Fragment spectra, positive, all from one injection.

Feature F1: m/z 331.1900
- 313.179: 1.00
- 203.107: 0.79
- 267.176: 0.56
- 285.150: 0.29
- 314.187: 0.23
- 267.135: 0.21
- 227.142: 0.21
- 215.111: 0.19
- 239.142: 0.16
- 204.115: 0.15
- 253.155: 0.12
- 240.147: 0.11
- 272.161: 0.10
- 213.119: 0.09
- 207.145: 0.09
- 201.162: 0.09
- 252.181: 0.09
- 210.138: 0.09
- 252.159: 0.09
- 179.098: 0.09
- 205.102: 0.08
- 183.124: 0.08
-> Fragment formulas: 313.179 C20H25O3+, 227.142 C16H19O+, 203.107 C13H15O2+. The ion is C20H27O4+. Retention time: 4.9 min.

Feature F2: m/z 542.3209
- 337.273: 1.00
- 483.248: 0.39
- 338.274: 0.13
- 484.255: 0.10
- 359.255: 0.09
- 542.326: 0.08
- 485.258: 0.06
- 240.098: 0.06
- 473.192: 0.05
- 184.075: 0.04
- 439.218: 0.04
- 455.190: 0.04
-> Peaks explained: 483.248 C23H41NaO7P+, 359.255 C21H36NaO3+, 337.273 C21H37O3+. The ion is C26H50NNaO7P+. Retention time: 6.2 min.

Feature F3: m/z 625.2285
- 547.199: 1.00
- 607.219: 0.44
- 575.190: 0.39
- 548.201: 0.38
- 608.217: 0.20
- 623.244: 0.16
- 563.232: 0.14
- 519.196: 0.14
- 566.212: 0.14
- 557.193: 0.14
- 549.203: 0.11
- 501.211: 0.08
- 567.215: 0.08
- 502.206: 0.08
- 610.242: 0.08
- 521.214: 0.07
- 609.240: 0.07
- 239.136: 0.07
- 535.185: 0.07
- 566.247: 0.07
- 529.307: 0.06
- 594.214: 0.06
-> Fragments: 607.219 C29H34F3N4O5S+, 566.212 C27H34F2N3O6S+. Formula C29H35F3N4O6S ([M+H]+), rings plus double bonds: 13. No structure assigned. Retention time: 6.7 min.

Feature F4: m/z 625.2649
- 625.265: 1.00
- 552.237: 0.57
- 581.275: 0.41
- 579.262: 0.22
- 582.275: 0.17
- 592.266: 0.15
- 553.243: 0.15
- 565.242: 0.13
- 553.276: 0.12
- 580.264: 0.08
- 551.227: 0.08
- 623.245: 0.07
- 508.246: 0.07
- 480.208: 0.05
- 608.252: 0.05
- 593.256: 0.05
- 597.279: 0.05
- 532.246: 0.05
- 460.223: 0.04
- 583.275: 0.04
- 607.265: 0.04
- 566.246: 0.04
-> Ion C35H37N4O7+, likely [M+H]+ of C35H36N4O7; structure open. Retention time: 6.9 min.
Ranked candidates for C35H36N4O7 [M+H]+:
- CC1=C(CCC(=O)O)C2=CC3=NC(=Cc4[nH]c(c(=C(C)O)c4C)=CC4=NC(=CC1=N2)C(CCC(=O)O)=C4C)C(C)=C3CCC(=O)O (0.13)
- other (0.87)

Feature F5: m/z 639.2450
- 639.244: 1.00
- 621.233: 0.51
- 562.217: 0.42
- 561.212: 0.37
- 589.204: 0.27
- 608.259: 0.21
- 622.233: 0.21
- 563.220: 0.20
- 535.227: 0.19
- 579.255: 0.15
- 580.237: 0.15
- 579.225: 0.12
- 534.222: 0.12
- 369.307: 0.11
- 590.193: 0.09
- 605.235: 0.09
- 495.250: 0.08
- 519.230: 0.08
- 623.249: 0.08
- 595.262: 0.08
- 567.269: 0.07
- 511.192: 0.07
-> The ion is C35H35N4O8+. Retention time: 7.3 min.

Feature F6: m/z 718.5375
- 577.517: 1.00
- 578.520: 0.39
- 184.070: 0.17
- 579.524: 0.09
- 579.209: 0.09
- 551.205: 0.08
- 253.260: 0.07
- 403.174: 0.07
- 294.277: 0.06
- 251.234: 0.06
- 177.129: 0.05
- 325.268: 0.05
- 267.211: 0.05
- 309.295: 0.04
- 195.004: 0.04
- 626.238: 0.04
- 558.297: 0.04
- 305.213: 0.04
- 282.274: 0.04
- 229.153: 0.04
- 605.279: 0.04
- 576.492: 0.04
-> The ion is C39H77NO8P+. Retention time: 7.4 min.

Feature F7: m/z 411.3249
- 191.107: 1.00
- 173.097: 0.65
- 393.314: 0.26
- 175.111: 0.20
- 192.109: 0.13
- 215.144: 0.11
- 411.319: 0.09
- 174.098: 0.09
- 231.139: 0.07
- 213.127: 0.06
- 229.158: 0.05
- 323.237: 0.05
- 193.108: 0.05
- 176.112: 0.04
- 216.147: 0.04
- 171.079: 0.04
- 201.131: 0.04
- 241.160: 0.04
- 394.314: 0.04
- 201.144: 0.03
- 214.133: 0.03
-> Ion C28H43O2+, likely [M+H]+ of C28H42O2; structure open. Retention time: 8.5 min.
Ranked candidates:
- C=C(CCC(C)C1CCC2C3=C(CCC21C)C1(C)CCC(O)CC1=CC3=O)C(C)C as [M+H]+ (in silico) (0.18)
- Ergosterol peroxide, CC(C)C(C)C=CC(C)C1CCC2C1(C)CCC1C23C=CC2(CC(O)CCC12C)OO3 as [M+H-H2O]+ (0.13)
- other (0.69)

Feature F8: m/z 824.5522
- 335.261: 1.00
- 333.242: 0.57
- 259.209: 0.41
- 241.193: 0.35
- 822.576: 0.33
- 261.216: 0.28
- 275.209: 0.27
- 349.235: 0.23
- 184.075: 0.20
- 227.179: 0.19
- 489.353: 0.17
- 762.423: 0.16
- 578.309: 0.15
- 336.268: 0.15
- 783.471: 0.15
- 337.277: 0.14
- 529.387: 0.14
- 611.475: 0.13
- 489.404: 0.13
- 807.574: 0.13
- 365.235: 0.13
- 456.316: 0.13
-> Unknown. Retention time: 8.6 min.

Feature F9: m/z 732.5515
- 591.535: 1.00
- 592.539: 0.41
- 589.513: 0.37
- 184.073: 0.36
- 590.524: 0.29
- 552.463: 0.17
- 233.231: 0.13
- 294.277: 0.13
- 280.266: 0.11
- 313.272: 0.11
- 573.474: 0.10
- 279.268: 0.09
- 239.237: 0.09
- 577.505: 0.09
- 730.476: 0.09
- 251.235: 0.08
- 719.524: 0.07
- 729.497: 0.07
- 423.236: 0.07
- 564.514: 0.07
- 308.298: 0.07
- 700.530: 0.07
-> Fragment formulas: 591.535 C38H71O4+, 590.524 C34H73NO4P+, 184.073 C5H15NO4P+. The ion is C40H79NO8P+. Retention time: 8.9 min.

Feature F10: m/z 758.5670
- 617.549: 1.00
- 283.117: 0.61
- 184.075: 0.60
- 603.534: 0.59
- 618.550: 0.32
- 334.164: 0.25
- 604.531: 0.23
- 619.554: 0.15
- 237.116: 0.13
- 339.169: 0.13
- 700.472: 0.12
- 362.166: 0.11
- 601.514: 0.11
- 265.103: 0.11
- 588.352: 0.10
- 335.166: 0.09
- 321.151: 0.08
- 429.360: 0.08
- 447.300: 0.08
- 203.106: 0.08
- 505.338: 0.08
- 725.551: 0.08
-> Fragments: 617.549 C40H73O4+, 603.534 C39H71O4+, 184.075 C12H10NO+. The ion is C42H81NO8P+. Retention time: 9.5 min.

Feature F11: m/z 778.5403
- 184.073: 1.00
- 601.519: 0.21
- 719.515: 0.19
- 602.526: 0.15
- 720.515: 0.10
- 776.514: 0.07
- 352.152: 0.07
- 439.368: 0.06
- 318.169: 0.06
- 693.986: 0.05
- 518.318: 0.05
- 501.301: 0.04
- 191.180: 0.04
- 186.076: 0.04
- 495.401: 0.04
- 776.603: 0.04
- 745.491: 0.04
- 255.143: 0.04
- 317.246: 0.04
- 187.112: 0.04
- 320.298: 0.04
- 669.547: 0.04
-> Fragments are those of a phosphatidylcholine. Mass fits PC 36:6, C44H76NO8P, as [M+H]+. Retention time: 9.5 min.

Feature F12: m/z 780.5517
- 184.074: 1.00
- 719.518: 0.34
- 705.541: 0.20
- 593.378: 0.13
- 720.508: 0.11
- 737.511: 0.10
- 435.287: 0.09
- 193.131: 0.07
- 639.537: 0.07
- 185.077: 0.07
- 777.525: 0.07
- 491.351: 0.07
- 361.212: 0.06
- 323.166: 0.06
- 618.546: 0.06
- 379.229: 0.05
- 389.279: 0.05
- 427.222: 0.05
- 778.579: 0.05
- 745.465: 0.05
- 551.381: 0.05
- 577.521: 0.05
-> The ion is C42H80NNaO8P+. Class: Glycerophospholipids. This ion alone may not settle the call. Retention time: 9.9 min.

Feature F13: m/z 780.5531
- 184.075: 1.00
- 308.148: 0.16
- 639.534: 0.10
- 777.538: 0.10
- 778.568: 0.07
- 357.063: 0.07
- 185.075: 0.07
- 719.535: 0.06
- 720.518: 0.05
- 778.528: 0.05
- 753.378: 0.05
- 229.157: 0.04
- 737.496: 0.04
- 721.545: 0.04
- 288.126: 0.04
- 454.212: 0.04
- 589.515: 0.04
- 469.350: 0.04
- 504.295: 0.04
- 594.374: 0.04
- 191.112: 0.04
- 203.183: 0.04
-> Assigned ions: 719.535 C43H76O6P+, 308.148 C16H22NO5+, 184.075 C12H10NO+. The ion is C44H79NO8P+. Retention time: 10.4 min.

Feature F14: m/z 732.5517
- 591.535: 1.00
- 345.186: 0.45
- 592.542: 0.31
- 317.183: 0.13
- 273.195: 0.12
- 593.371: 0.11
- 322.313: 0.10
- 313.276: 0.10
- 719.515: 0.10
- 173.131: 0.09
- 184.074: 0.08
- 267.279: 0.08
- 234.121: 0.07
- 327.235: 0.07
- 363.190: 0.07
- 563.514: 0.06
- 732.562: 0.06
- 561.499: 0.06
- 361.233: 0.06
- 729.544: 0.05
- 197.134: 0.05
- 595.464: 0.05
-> The ion is C40H79NO8P+. Retention time: 10.5 min.

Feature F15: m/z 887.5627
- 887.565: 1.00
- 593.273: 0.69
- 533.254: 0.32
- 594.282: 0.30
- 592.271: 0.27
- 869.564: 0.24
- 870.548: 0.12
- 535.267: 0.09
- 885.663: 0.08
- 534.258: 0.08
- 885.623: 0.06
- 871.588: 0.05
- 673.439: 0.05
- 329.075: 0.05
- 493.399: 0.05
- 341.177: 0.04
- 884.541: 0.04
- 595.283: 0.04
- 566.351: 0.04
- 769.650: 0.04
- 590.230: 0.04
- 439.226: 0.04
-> Ion C55H75N4O6+, likely [M+H]+ of C55H74N4O6; structure open. Class: Tetrapyrroles and derivatives. Retention time: 11.1 min.

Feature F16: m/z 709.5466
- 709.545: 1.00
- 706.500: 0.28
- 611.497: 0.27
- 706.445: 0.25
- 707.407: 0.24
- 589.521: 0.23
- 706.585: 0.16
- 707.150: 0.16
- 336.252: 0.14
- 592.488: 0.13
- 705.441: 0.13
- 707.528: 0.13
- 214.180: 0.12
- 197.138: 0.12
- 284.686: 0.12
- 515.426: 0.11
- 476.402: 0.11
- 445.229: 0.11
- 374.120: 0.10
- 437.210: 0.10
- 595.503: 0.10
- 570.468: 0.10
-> No confident match or formula. Retention time: 11.9 min.

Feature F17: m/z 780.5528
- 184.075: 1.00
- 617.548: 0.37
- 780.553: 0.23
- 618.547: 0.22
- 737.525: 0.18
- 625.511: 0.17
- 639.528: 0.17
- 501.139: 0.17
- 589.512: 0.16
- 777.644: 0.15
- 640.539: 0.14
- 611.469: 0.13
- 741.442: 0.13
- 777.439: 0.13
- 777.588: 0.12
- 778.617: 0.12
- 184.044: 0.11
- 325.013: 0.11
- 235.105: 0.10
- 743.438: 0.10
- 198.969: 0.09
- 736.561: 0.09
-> The ion is C42H80NNaO8P+. Class: Glycerophospholipids. This ion alone may not settle the call. Retention time: 12.1 min.

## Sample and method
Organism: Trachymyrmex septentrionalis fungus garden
Mass spectrometer: maXis
Extract: dichloromethane/methanol
Method: C18 reversed phase, ESI, maXis Q-TOF
Material: fungus garden
Dataset: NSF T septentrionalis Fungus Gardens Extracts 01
